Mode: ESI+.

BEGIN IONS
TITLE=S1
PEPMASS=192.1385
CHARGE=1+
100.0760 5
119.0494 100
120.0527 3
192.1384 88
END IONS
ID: Composition C12H18NO+; not identified further. (p = 1.00). Observed at 11.1 min.
Fragment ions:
- 100.0760: C5H10NO+
- 119.0494: C8H7O+
- 192.1384: C12H18NO+ precursor

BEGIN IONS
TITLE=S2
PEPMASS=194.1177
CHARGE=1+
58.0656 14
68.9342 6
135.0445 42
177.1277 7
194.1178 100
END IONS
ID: Likely formula C11H15NO2 ([M+H]+, ion C11H16NO2+). (p = 0.91). Observed at 10.7 min.
Ranked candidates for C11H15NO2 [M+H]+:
- 1,3-Benzodioxolylbutanamine, CCC(N)Cc1ccc2c(c1)OCO2: 0.22
- 3-[[ethyl(methyl)amino]methyl]benzoic acid, CCN(C)Cc1cccc(C(=O)O)c1: 0.04
- CNC(C)Cc1cccc(C(=O)O)c1 (in silico): 0.03
- not listed: 0.71
Fragment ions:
- 58.0656: C3H8N+
- 135.0445: C8H7O2+
- 194.1178: C11H16NO2+ precursor

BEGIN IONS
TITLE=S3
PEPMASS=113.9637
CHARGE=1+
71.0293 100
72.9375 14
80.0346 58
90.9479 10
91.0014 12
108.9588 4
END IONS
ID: No annotation. Observed at 11.1 min.

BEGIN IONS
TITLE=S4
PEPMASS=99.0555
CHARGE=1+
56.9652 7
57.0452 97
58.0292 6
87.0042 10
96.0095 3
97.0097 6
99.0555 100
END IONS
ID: Likely formula C4H6N2O ([M+H]+, ion C4H7N2O+). (p = 0.94). Observed at 11.1 min.
Ranked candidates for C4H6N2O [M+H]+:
- 3,5-dimethyl-1,2,4-oxadiazole, Cc1noc(C)n1: 0.11
- not listed: 0.89
Fragment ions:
- 57.0452: C2H5N2+
- 58.0292: C2H4NO+
- 99.0555: C4H7N2O+ precursor

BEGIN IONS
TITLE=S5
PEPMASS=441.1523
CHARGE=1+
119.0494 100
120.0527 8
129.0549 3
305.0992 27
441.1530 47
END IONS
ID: Likely formula C22H26O8 ([M+Na]+, ion C22H26NaO8+). (p = 0.96). Observed at 10.8 min.
Fragment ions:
- 119.0494: C8H7O+
- 305.0992: C14H18NaO6+
- 441.1530: C22H26NaO8+ precursor

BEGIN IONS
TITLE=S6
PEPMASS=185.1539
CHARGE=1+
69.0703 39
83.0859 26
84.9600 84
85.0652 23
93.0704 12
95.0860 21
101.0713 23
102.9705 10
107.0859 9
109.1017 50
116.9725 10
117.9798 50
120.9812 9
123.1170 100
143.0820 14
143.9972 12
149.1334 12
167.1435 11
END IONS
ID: Likely formula C11H20O2 ([M+H]+, ion C11H21O2+). (p = 0.92). Observed at 10.9 min.
Ranked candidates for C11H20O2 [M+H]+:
- delta-Undecalactone, CCCCCCC1CCCC(=O)O1: 0.06
- 1-(2-hydroxy-2,6,6-trimethylcyclohexyl)ethanone, CC(=O)C1C(C)(C)CCCC1(C)O: 0.05
- not listed: 0.89
Fragment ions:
- 69.0703: C5H9+
- 83.0859: C6H11+
- 85.0652: C5H9O+
- 93.0704: C7H9+
- 95.0860: C7H11+
- 107.0859: C8H11+
- 109.1017: C8H13+
- 123.1170: C9H15+
- 149.1334: C11H17+
- 167.1435: C11H19O+

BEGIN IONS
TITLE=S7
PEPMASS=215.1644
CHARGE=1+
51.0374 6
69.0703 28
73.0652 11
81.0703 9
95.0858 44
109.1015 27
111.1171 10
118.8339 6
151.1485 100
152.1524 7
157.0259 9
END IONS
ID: Likely formula C12H22O3 ([M+H]+, ion C12H23O3+). (p = 0.94). Observed at 11.1 min.
Fragment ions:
- 69.0703: C5H9+
- 73.0652: C4H9O+
- 81.0703: C6H9+
- 95.0858: C7H11+
- 109.1015: C8H13+
- 111.1171: C8H15+
- 151.1485: C11H19+

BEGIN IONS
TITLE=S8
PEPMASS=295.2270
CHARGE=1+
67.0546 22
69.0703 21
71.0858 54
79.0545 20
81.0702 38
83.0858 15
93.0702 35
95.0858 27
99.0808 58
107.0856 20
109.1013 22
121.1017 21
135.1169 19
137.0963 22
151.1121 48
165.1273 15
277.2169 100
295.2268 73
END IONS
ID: Composition C18H31O3+; not identified further. (p = 1.00). Observed at 11.0 min.
Fragment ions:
- 67.0546: C5H7+
- 69.0703: C5H9+
- 71.0858: C5H11+
- 79.0545: C6H7+
- 81.0702: C6H9+
- 83.0858: C6H11+
- 93.0702: C7H9+
- 95.0858: C7H11+
- 99.0808: C6H11O+
- 107.0856: C8H11+
- 109.1013: C8H13+
- 121.1017: C9H13+
- 135.1169: C10H15+
- 137.0963: C9H13O+
- 151.1121: C10H15O+
- 165.1273: C11H17O+
- 277.2169: C18H29O2+
- 295.2268: C18H31O3+ precursor

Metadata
Sample: method: positive mode, data-dependent MS2, Q Exactive; run type: pooled QC
Project: Metabolomics Workbench ST000288 - GNPS - Metabolomic profiling of AML Cell Lines
Accession: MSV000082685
